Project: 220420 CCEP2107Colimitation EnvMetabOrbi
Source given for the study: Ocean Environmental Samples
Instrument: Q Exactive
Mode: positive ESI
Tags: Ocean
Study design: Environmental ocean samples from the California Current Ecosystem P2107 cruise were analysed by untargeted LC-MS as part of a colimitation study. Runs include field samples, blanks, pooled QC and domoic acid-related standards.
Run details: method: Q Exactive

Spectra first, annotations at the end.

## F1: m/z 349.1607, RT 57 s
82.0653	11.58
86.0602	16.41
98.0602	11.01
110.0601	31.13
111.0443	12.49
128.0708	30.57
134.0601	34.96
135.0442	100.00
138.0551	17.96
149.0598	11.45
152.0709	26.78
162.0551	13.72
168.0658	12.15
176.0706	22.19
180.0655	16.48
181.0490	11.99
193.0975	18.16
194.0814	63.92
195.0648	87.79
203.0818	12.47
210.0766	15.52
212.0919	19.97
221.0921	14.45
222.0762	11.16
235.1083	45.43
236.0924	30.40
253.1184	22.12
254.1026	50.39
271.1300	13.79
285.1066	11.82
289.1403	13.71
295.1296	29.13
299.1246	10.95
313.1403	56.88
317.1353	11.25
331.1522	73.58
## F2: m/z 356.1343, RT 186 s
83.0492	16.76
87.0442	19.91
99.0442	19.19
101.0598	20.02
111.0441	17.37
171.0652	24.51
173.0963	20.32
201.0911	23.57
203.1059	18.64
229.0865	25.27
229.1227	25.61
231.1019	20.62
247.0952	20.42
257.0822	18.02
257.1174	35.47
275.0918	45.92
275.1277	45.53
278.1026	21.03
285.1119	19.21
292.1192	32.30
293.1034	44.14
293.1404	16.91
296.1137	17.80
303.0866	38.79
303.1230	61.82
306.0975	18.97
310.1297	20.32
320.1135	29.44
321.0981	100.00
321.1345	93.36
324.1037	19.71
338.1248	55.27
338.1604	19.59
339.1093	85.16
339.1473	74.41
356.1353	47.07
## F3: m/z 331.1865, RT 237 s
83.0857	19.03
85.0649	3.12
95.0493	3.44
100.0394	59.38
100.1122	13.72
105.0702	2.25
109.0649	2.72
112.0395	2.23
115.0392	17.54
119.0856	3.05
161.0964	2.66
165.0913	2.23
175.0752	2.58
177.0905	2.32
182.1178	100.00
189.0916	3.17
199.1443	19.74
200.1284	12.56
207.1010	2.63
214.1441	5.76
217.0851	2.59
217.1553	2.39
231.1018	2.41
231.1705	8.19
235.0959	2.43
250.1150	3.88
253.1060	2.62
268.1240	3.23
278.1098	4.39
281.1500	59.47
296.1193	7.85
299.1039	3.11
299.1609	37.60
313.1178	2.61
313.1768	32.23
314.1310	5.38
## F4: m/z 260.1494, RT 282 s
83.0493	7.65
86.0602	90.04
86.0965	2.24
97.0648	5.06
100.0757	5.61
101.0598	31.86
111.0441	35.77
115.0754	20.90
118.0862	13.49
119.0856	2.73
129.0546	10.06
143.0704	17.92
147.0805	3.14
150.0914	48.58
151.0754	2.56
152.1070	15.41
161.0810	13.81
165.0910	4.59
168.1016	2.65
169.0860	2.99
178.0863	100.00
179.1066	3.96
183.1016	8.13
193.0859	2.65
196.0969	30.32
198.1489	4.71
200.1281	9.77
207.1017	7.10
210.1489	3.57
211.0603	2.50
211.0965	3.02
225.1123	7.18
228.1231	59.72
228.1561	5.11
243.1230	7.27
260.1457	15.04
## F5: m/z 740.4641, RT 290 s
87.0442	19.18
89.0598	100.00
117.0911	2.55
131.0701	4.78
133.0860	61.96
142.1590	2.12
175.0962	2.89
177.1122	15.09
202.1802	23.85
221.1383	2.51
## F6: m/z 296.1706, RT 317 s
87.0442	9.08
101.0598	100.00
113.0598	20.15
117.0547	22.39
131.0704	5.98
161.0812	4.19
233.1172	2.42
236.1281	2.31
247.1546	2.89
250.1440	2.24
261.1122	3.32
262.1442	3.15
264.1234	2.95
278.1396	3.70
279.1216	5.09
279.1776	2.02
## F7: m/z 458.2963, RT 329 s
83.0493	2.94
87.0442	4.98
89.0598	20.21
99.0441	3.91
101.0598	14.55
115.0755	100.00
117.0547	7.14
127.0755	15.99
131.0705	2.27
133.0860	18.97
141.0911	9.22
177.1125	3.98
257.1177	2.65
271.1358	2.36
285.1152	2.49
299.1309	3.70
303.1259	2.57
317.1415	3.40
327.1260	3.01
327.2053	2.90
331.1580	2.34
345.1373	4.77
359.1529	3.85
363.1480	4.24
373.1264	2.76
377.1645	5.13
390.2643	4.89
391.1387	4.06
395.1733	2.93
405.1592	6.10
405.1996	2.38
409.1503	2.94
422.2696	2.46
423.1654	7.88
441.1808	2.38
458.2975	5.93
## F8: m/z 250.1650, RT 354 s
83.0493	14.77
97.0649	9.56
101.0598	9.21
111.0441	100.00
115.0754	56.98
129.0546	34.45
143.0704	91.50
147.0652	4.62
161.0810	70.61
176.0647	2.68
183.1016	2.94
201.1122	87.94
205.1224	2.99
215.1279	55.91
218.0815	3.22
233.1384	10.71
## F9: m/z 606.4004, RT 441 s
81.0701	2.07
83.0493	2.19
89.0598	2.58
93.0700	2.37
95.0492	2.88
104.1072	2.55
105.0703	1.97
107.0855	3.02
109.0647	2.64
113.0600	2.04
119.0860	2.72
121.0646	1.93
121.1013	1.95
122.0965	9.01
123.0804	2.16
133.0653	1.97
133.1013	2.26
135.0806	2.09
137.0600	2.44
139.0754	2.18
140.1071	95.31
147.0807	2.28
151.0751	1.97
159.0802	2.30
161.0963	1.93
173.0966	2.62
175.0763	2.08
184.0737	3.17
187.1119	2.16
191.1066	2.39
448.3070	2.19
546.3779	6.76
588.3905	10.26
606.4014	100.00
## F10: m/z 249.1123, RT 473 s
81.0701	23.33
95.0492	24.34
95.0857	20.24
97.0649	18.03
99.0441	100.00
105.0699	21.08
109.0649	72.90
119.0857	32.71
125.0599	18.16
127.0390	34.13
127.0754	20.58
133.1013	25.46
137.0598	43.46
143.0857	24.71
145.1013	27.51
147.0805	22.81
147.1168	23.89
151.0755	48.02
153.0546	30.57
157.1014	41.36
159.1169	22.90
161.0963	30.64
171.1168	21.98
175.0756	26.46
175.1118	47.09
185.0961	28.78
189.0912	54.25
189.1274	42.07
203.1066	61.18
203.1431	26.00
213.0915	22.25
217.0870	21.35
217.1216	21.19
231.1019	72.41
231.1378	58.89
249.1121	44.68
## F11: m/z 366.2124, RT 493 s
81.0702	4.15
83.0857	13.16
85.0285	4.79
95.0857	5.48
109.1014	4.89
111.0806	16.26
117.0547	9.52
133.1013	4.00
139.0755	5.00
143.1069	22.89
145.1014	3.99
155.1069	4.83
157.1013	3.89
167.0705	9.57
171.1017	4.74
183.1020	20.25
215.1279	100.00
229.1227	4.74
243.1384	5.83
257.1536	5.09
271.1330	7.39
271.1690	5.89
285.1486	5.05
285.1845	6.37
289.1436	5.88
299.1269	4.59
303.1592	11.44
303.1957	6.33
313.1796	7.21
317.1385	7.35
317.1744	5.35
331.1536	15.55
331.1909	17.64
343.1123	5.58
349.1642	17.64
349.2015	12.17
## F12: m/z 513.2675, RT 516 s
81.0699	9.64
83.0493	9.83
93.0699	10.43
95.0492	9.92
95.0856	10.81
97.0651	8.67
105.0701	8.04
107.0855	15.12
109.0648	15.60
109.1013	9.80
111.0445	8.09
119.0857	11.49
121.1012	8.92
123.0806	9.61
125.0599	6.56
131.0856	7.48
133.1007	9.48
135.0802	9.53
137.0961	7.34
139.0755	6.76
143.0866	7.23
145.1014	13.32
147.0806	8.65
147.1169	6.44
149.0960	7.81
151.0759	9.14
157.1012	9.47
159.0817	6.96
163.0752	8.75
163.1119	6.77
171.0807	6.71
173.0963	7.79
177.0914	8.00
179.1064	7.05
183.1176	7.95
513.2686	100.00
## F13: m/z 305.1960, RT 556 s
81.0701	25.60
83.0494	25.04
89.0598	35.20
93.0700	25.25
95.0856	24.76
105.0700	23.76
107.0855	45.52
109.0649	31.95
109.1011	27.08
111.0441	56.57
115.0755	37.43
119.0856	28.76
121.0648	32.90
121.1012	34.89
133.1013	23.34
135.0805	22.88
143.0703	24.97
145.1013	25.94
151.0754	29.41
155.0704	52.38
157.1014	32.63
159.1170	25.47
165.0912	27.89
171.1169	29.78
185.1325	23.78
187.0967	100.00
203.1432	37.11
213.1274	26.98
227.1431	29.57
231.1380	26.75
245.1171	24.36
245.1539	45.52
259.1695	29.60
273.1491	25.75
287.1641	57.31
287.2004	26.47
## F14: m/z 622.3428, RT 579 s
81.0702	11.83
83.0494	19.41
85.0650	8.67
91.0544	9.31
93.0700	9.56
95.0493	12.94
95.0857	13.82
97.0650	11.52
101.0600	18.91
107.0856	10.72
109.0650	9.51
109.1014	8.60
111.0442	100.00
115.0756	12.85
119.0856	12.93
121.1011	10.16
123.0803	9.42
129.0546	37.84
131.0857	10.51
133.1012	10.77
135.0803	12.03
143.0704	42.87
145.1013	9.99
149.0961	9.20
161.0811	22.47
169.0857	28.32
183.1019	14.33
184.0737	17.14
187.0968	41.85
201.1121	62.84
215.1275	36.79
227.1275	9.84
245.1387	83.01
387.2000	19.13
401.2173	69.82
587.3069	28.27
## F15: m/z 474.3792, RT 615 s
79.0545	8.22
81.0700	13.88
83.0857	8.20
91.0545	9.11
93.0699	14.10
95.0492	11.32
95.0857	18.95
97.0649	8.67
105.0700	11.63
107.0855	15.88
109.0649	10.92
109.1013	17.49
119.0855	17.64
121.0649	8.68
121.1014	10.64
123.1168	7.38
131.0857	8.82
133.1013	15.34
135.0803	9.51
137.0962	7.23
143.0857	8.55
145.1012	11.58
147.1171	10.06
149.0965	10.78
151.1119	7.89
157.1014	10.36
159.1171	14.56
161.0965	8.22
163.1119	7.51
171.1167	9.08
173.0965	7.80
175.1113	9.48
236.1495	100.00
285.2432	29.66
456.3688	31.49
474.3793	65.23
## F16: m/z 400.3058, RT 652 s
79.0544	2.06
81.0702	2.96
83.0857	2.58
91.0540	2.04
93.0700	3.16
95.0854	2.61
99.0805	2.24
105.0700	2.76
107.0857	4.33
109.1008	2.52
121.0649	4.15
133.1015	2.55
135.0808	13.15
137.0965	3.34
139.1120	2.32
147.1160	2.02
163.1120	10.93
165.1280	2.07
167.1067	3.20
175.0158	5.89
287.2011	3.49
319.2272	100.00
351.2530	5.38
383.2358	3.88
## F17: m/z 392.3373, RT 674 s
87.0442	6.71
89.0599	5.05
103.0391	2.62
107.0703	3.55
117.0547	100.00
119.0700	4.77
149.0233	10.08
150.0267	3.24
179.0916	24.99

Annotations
F1 (349.1607): Ion C14H25N2O8+, likely [M+H]+ of C14H24N2O8; structure open.
Peak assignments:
82.0653: C5H8N+
86.0602: C4H8NO+
98.0602: C5H8NO+
110.0601: C6H8NO+
111.0443: C6H7O2+
128.0708: C6H10NO2+
134.0601: C8H8NO+
135.0442: C8H7O2+
138.0551: C7H8NO2+
149.0598: C9H9O2+
152.0709: C8H10NO2+
162.0551: C9H8NO2+
168.0658: C8H10NO3+
176.0706: C10H10NO2+
180.0655: C9H10NO3+
181.0490: C9H9O4+
203.0818: C11H11N2O2+
212.0919: C10H14NO4+
221.0921: C11H13N2O3+
222.0762: C11H12NO4+
235.1083: C12H15N2O3+
236.0924: C12H14NO4+
253.1184: C12H17N2O4+ (C2H8O4 lost)
254.1026: C12H16NO5+ (C2H9NO3 lost)
271.1300: C12H19N2O5+ (C2H6O3 lost)
289.1403: C12H21N2O6+ (C2H4O2 lost)
295.1296: C14H19N2O5+ (3 H2O lost)
299.1246: C13H19N2O6+ (CH6O2 lost)
313.1403: C14H21N2O6+ (2 H2O lost)
317.1353: C13H21N2O7+ (CH4O lost)
F2 (356.1343): The ion is C16H22NO8+.
Peak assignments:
83.0492: C5H7O+
87.0442: C4H7O2+
99.0442: C5H7O2+
101.0598: C5H9O2+
111.0441: C6H7O2+
171.0652: C8H11O4+
173.0963: C12H13O+
201.0911: C13H13O2+
203.1059: C13H15O2+
229.0865: C14H13O3+
229.1227: C15H17O2+
231.1019: C14H15O3+
275.0918: C15H15O5+ (CH7NO3 lost)
278.1026: C14H16NO5+ (C2H6O3 lost)
296.1137: C14H18NO6+ (C2H4O2 lost)
303.0866: C16H15O6+ (2 H2O + NH3 lost)
306.0975: C15H16NO6+ (CH6O2 lost)
310.1297: C15H20NO6+ (CH2O2 lost)
320.1135: C16H18NO6+ (2 H2O lost)
321.0981: C16H17O7+ (H2O + NH3 lost)
356.1353: precursor
F3 (331.1865): Ion C15H27N2O6+, likely [M+H]+ of C15H26N2O6; structure open. (p = 0.98).
Peak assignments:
83.0857: C6H11+
100.0394: C4H6NO2+
100.1122: C6H14N+
115.0392: C5H7O3+
182.1178: C10H16NO2+
199.1443: C10H19N2O2+
200.1284: C10H18NO3+
214.1441: C11H20NO3+
231.1705: C11H23N2O3+
281.1500: C14H21N2O4+ (CH6O2 lost)
299.1609: C14H23N2O5+ (CH4O lost)
313.1768: C15H25N2O5+ (H2O lost)
F4 (260.1494): The ion is C12H22NO5+.
Peak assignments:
83.0493: C5H7O+
86.0602: C4H8NO+
97.0648: C6H9O+
100.0757: C5H10NO+
101.0598: C5H9O2+
111.0441: C6H7O2+
115.0754: C6H11O2+
118.0862: C5H12NO2+
129.0546: C6H9O3+
143.0704: C7H11O3+
150.0914: C9H12NO+
152.1070: C9H14NO+
161.0810: C7H13O4+ (C5H9NO lost)
165.0910: C10H13O2+ (C2H9NO3 lost)
178.0863: C10H12NO2+ (C2H10O3 lost)
183.1016: C10H15O3+ (C2H7NO2 lost)
196.0969: C10H14NO3+ (C2H8O2 lost)
198.1489: C11H20NO2+ (CH2O3 lost)
200.1281: C10H18NO3+ (C2H4O2 lost)
207.1017: C12H15O3+ (2 H2O + NH3 lost)
225.1123: C12H17O4+ (H2O + NH3 lost)
228.1231: C11H18NO4+ (CH4O lost)
243.1230: C12H19O5+ (NH3 lost)
F5 (740.4641): The ion is C32H70NO17+.
Peak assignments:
87.0442: C4H7O2+
89.0598: C4H9O2+
131.0701: C6H11O3+
133.0860: C6H13O3+
177.1122: C8H17O4+
202.1802: C11H24NO2+
F6 (296.1706): Ion C12H26NO7+, likely [M+NH4]+ of C12H22O7; structure open.
Peak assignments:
87.0442: C4H7O2+
101.0598: C5H9O2+
113.0598: C6H9O2+
117.0547: C5H9O3+
131.0704: C6H11O3+
161.0812: C7H13O4+
F7 (458.2963): Ion C20H44NO10+, likely [M+NH4]+ of C20H40O10; structure open. (p = 0.94).
Peak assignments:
87.0442: C4H7O2+
89.0598: C4H9O2+
101.0598: C5H9O2+
115.0755: C6H11O2+
117.0547: C5H9O3+
127.0755: C7H11O2+
133.0860: C6H13O3+
141.0911: C8H13O2+
458.2975: precursor
F8 (250.1650): Ion C11H24NO5+, likely [M+NH4]+ of C11H20O5; structure open. (p = 0.95).
Peak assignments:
83.0493: C5H7O+
97.0649: C6H9O+
101.0598: C5H9O2+
111.0441: C6H7O2+
115.0754: C6H11O2+
129.0546: C6H9O3+
147.0652: C6H11O4+
161.0810: C7H13O4+ (C4H11NO lost)
201.1122: C10H17O4+ (CH7NO lost)
215.1279: C11H19O4+ (H2O + NH3 lost)
233.1384: C11H21O5+ (NH3 lost)
Structure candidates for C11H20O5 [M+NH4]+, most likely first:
7-(4-hydroxybutoxy)-7-oxoheptanoic acid, O=C(O)CCCCCC(=O)OCCCCO: 0.11
6-O-(4-hydroxybutyl) 1-O-methyl hexanedioate, COC(=O)CCCCC(=O)OCCCCO: 0.08
not listed: 0.81
F9 (606.4004): The ion is C34H56NO8+.
Peak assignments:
122.0965: C8H12N+
140.1071: C8H14NO+
546.3779: C32H52NO6+ (C2H4O2 lost)
588.3905: C34H54NO7+ (H2O lost)
606.4014: precursor
F10 (249.1123): The ion is C14H17O4+. (p = 1.00).
Peak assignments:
81.0701: C6H9+
95.0492: C6H7O+
95.0857: C7H11+
97.0649: C6H9O+
99.0441: C5H7O2+
105.0699: C8H9+
109.0649: C7H9O+
119.0857: C9H11+
125.0599: C7H9O2+
127.0390: C6H7O3+
127.0754: C7H11O2+
133.1013: C10H13+
137.0598: C8H9O2+
143.0857: C11H11+
145.1013: C11H13+
147.0805: C10H11O+
147.1168: C11H15+
151.0755: C9H11O2+ (C5H6O2 lost)
153.0546: C8H9O3+ (C6H8O lost)
157.1014: C12H13+ (C2H4O4 lost)
159.1169: C12H15+ (C2H2O4 lost)
161.0963: C11H13O+ (C3H4O3 lost)
171.1168: C13H15+ (CH2O4 lost)
175.0756: C11H11O2+ (C3H6O2 lost)
175.1118: C12H15O+ (C2H2O3 lost)
185.0961: C13H13O+ (CH2O2 + H2O lost)
189.0912: C12H13O2+ (C2H4O2 lost)
203.1066: C13H15O2+ (CH2O2 lost)
213.0915: C14H13O2+ (2 H2O lost)
217.0870: C13H13O3+ (CH4O lost)
231.1019: C14H15O3+ (H2O lost)
249.1121: precursor
F11 (366.2124): Ion C16H32NO8+, likely [M+NH4]+ of C16H28O8; structure open.
Peak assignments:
81.0702: C6H9+
83.0857: C6H11+
85.0285: C4H5O2+
95.0857: C7H11+
109.1014: C8H13+
111.0806: C7H11O+
117.0547: C5H9O3+
133.1013: C10H13+
139.0755: C8H11O2+
143.1069: C8H15O2+
155.1069: C9H15O2+
167.0705: C9H11O3+
171.1017: C9H15O3+
183.1020: C10H15O3+
215.1279: C11H19O4+
F12 (513.2675): Ion C24H42NaO10+, likely [M+Na]+ of C24H42O10; structure open. This ion alone may not settle the call.
Peak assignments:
81.0699: C6H9+
83.0493: C5H7O+
93.0699: C7H9+
95.0492: C6H7O+
95.0856: C7H11+
97.0651: C6H9O+
105.0701: C8H9+
107.0855: C8H11+
109.0648: C7H9O+
109.1013: C8H13+
111.0445: C6H7O2+
119.0857: C9H11+
121.1012: C9H13+
123.0806: C8H11O+
125.0599: C7H9O2+
131.0856: C10H11+
133.1007: C10H13+
135.0802: C9H11O+
137.0961: C9H13O+
139.0755: C8H11O2+
143.0866: C11H11+
145.1014: C11H13+
147.0806: C10H11O+
147.1169: C11H15+
149.0960: C10H13O+
151.0759: C9H11O2+
157.1012: C12H13+
163.0752: C10H11O2+
163.1119: C11H15O+
171.0807: C12H11O+
173.0963: C12H13O+
177.0914: C11H13O2+
179.1064: C11H15O2+
183.1176: C14H15+
513.2686: precursor
F13 (305.1960): Ion C15H29O6+, likely [M+H]+ of C15H28O6; structure open.
Peak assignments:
81.0701: C6H9+
83.0494: C5H7O+
89.0598: C4H9O2+
93.0700: C7H9+
95.0856: C7H11+
105.0700: C8H9+
107.0855: C8H11+
109.0649: C7H9O+
109.1011: C8H13+
111.0441: C6H7O2+
115.0755: C6H11O2+
119.0856: C9H11+
121.0648: C8H9O+
121.1012: C9H13+
133.1013: C10H13+
135.0805: C9H11O+
143.0703: C7H11O3+
145.1013: C11H13+
151.0754: C9H11O2+
155.0704: C8H11O3+
157.1014: C12H13+
159.1170: C12H15+
165.0912: C10H13O2+
171.1169: C13H15+
185.1325: C14H17+
187.0967: C9H15O4+
203.1432: C14H19O+
F14 (622.3428): Ion C29H52NO13+, likely [M+NH4]+ of C29H48O13; structure open. (p = 0.98).
Peak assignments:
81.0702: C6H9+
83.0494: C5H7O+
85.0650: C5H9O+
91.0544: C7H7+
93.0700: C7H9+
95.0493: C6H7O+
95.0857: C7H11+
97.0650: C6H9O+
101.0600: C5H9O2+
107.0856: C8H11+
109.0650: C7H9O+
109.1014: C8H13+
111.0442: C6H7O2+
115.0756: C6H11O2+
119.0856: C9H11+
121.1011: C9H13+
123.0803: C8H11O+
129.0546: C6H9O3+
131.0857: C10H11+
133.1012: C10H13+
135.0803: C9H11O+
143.0704: C7H11O3+
145.1013: C11H13+
149.0961: C10H13O+
161.0811: C7H13O4+
169.0857: C9H13O3+
183.1019: C10H15O3+
184.0737: C9H12O4+•
187.0968: C9H15O4+
201.1121: C10H17O4+
215.1275: C11H19O4+
227.1275: C12H19O4+
245.1387: C12H21O5+
401.2173: C20H33O8+
587.3069: C29H47O12+ (H2O + NH3 lost)
F15 (474.3792): Tentative composition C26H52NO6+.
Peak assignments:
79.0545: C6H7+
81.0700: C6H9+
83.0857: C6H11+
91.0545: C7H7+
93.0699: C7H9+
95.0492: C6H7O+
95.0857: C7H11+
97.0649: C6H9O+
105.0700: C8H9+
107.0855: C8H11+
109.0649: C7H9O+
109.1013: C8H13+
119.0855: C9H11+
121.0649: C8H9O+
121.1014: C9H13+
123.1168: C9H15+
131.0857: C10H11+
133.1013: C10H13+
135.0803: C9H11O+
137.0962: C9H13O+
143.0857: C11H11+
145.1012: C11H13+
147.1171: C11H15+
149.0965: C10H13O+
151.1119: C10H15O+
157.1014: C12H13+
159.1171: C12H15+
161.0965: C11H13O+
163.1119: C11H15O+
171.1167: C13H15+
173.0965: C12H13O+
175.1113: C12H15O+
236.1495: C10H22NO5+
285.2432: C17H33O3+
456.3688: C26H50NO5+ (H2O lost)
474.3793: precursor
F16 (400.3058): Ion C22H42NO5+, likely [M+NH4]+ of C22H38O5; structure open.
Peak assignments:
107.0857: C8H11+
121.0649: C8H9O+
135.0808: C9H11O+
163.1120: C11H15O+
319.2272: C20H31O3+ (C2H11NO2 lost)
351.2530: C21H35O4+ (CH7NO lost)
F17 (392.3373): Ion C21H46NO5+, likely [M+NH4]+ of C21H42O5; structure open. (p = 0.86).
Peak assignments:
87.0442: C4H7O2+
117.0547: C5H9O3+
119.0700: C5H11O3+
179.0916: C7H15O5+
Structure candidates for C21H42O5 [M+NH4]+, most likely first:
CCCCCCCCCCCCCCOCCOCCOCC(=O)OC (in silico): 0.17
not listed: 0.83
